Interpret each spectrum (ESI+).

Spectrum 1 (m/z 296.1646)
105.067 11
107.049 100 C7H7O+ loss of C12H15NO
117.067 11
131.046 11
133.066 54
144.057 15 C10H8O+•
145.064 23 C10H9O+ loss of C9H13NO
161.062 12
197.104 8
211.120 8
235.111 8 C17H15O+ loss of C2H7NO
239.118 10
240.125 21
245.106 10
248.087 6
263.108 10
273.132 9
281.128 6
Annotation: Ion formula C19H22NO2+; adduct and structure open. RT 4.1 min.

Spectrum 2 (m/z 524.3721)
124.999 6 C2H6O4P+
165.088 9
184.073 100 C5H15NO4P+
185.073 5
245.047 11
341.308 13 C24H39N+•
Annotation: Ion formula C26H55NO7P+; adduct and structure open. RT 8.5 min.

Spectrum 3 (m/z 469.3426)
118.064 5 C8H8N+
123.122 5
144.079 12 C10H10N+
146.060 26 C9H8NO+
147.063 6
159.092 44 C10H11N2+
160.094 8
181.082 5
188.036 7
188.070 100 C11H10NO2+
189.077 21 C11H11NO2+•
201.126 5 C14H17O+
205.096 8 C11H13N2O2+
214.047 6
214.984 5
325.128 5
331.211 5
467.301 7
Annotation: Ion C29H45N2O3+, likely [M+H]+ of C29H44N2O3; structure open. Likely class: Carboxylic acids and derivatives. RT 11.3 min.

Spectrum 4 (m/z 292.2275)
107.072 5
120.080 10 C8H10N+ loss of C10H20O2
121.089 4
134.094 5
163.136 8
166.089 4
176.143 5 C12H18N+ loss of C6H12O2
190.160 3
246.221 19 C17H28N+ loss of CH2O2
247.227 3
274.216 79 C18H28NO+ loss of H2O
275.219 17
292.226 100 precursor
Annotation: Ion C18H30NO2+, likely [M+H]+ of C18H29NO2; structure open. RT 3.6 min.

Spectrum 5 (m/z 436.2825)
95.085 9 C7H11+
110.082 8
123.116 6 C9H15+
133.099 6
147.116 8 C11H15+
149.133 10
155.011 8 C3H8O5P+
161.130 11
173.134 5
187.147 6 C14H19+
215.179 14 C16H23+
264.267 100 C18H34N+ loss of C3H9O6P
265.270 18
282.277 41
283.285 6
362.247 11
418.271 8 C21H41NO5P+ loss of H2O
436.281 17 precursor
Annotation: Ion formula C21H43NO6P+; adduct and structure open. RT 6.7 min.

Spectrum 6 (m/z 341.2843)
109.101 31 C8H13+
119.083 27
121.098 29
135.115 43
145.101 36 C11H13+ loss of C13H24O
147.114 43
149.132 45 C11H17+ loss of C13H20O
159.115 42
161.133 41 C12H17+ loss of C12H20O
173.132 27 C13H17+ loss of C11H20O
185.131 33 C14H17+ loss of C10H20O
187.150 30
199.148 34 C15H19+ loss of C9H18O
201.158 33
213.164 54 C16H21+ loss of C8H16O
215.177 26
227.179 39 C17H23+ loss of C7H14O
323.271 100 C24H35+ loss of H2O
Annotation: Ion formula C24H37O+; adduct and structure open. Likely class: Steroids and steroid derivatives. RT 8.8 min.

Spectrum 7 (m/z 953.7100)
155.074 3
165.090 100 C10H13O2+
166.093 12
289.254 8
307.266 8
308.271 3
441.334 26 C29H45O3+
442.343 4
459.346 13 C29H47O4+
460.353 5
498.333 6
499.342 3
512.256 6
Annotation: Ion formula C58H97O10+; adduct and structure open. Likely class: Prenol lipids. RT 9.2 min.
Candidates for C29H48O5 [2M+H]+, with the chance of each: Cc1c(C)c2c(c(C)c1O)CCC(C)(CCCC(C)CCCC(C)(O)CCCC(C)C(=O)O)O2 (in silico), p=14% | CC1=C(C)C(=O)C(CCC(C)(O)CCCC(C)CCCC(C)CCCC(C)C(=O)O)=C(C)C1=O, p=12% | not listed, p=74%

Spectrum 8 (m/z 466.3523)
91.056 4
100.076 7 C5H10NO+
128.070 5 C6H10NO2+
149.134 4
156.099 5
161.133 15 C12H17+
162.136 4
255.213 14
256.212 4
273.221 54 C19H29O+ loss of C8H19NO4
274.224 17
383.295 7 C26H39O2+ loss of CH9NO3
384.299 4
412.323 5
413.312 4
430.330 100 C27H44NO3+ loss of 2 H2O
431.336 29
448.344 14
Annotation: Ion C27H48NO5+, likely [M+H]+ of C27H47NO5; structure open. Likely class: Steroids and steroid derivatives. RT 3.4 min.

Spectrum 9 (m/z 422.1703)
206.082 4
207.093 3
235.087 4
263.081 100 C16H11N2O2+ loss of C7H13NO3
264.085 21
281.091 26 C16H13N2O3+ loss of C7H11NO2
282.092 5
291.077 8
309.088 17 C20H11N3O+•
310.089 4
376.164 3 C22H22N3O3+ loss of CH2O2
Annotation: Level 3: related to the [M+H]+ ion of a known compound, CC(C)CC(NC(=O)c1cc(-c2ccccn2)nc2ccccc12)C(=O)O, with +C2H2O2 (+58.0055 Da). (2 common, 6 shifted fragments) Formula C23H23N3O5, [M+H]+. The link is tentative. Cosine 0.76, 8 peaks. RT 5.6 min.

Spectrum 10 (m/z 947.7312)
484.350 21 C29H49NaO4+•
485.359 100
486.363 30
487.365 5
Annotation: Ion C58H100NaO8+, likely [2M+Na]+ of C29H50O4; structure open. Likely class: Prenol lipids. This ion alone may not settle the call. RT 10.5 min.

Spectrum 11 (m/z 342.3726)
123.079 1
135.117 1
184.206 7 C12H26N+ loss of C10H22O
185.213 1
186.221 15 C12H28N+ loss of C10H20O
187.152 1
187.228 1
193.068 1
200.202 1
202.216 11 C12H28NO+ loss of C10H20
204.225 1
244.089 1
282.277 2
298.225 1
342.372 100 precursor
Annotation: Ion C22H48NO+, likely [M]+ of C22H48NO; structure open. RT 6.0 min.
Candidates for C22H48NO [M]+, with the chance of each: CCCCCCCCCC[N+](C)(C)CCCCCCCCCCO (in silico), p=21% | not listed, p=79%

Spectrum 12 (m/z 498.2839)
88.043 4
95.086 6 C7H11+
149.134 4
155.007 14
159.103 4
173.018 13
184.071 6
189.158 5
191.106 5 C12H15O2+
211.145 4
239.239 4
280.266 5
313.273 100 C19H37O3+ loss of C3H8NO6P
314.276 9
326.268 11 C19H36NO3+ loss of C3H9O6P
327.278 4
337.263 7
350.195 4
Annotation: Lipid LPS 16:0 (C22H44NO9P, [M+H]+); chains and positions are not fixed. RT 7.0 min.

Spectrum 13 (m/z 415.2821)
109.098 5
135.114 6
145.058 13
147.116 6 C11H15+
175.145 6
187.149 6
201.164 8 C15H21+
203.177 5
215.178 9 C16H23+
221.152 6 C14H21O2+ loss of C10H19NaO2
229.193 5
237.221 11 C16H29O+ loss of C8H11NaO3
247.169 5 C16H23O2+ loss of C8H17NaO2
266.247 6
357.278 26 C24H37O2+ loss of H3NaO2
358.283 7
413.235 5
415.281 100 precursor
Annotation: [M+Na]+ of C24H40O4: Deoxycholic acid, CC(CCC(=O)O)C1CCC2C3CCC4CC(O)CCC4(C)C3CC(O)C12C, or an isomer much like it. Likely class: Steroids and steroid derivatives. RT 6.8 min.
Candidates for C24H40O4 [M+Na]+, with the chance of each: Deoxycholic acid, CC(CCC(=O)O)C1CCC2C3CCC4CC(O)CCC4(C)C3CC(O)C12C, p=20% | 3-keto Petromyzonol, CC(CCCO)C1CCC2C3C(O)CC4CC(=O)CCC4(C)C3CC(O)C12C, p=13% | CC(CCC(=O)O)C1CCC2C3CCC4CC(O)CCC4(C)C3C(O)CC12C, p=9% | CC(CCC(=O)O)C1CCC2C1C(C)CC1C2C(O)CC2CC(O)CCC21C, p=6% | Avideoxycholic acid, CC(CCC(=O)O)C1C(O)CC2C3CCC4CC(O)CCC4(C)C3CCC21C, p=5% | not listed, p=47%

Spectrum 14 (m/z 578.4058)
126.126 2
145.057 2
161.131 4 C12H17+
180.100 2
203.103 2
229.110 2
255.211 24 C19H27+
256.212 7
273.220 6 C19H29O+
289.120 2
416.351 2 C27H46NO2+ loss of C6H10O5
432.149 2
435.273 3 C25H39O6+ loss of C8H17NO
438.096 2
560.398 12
561.390 5
576.207 2
578.405 100 precursor
Annotation: Ion formula C33H56NO7+; adduct and structure open. Likely class: Steroids and steroid derivatives. RT 3.2 min.

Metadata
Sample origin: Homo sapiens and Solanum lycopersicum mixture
MS platform: maXis
Serum percent: 0
Extract: 70/30 methanol/water, SPE Oasis HLB
Material: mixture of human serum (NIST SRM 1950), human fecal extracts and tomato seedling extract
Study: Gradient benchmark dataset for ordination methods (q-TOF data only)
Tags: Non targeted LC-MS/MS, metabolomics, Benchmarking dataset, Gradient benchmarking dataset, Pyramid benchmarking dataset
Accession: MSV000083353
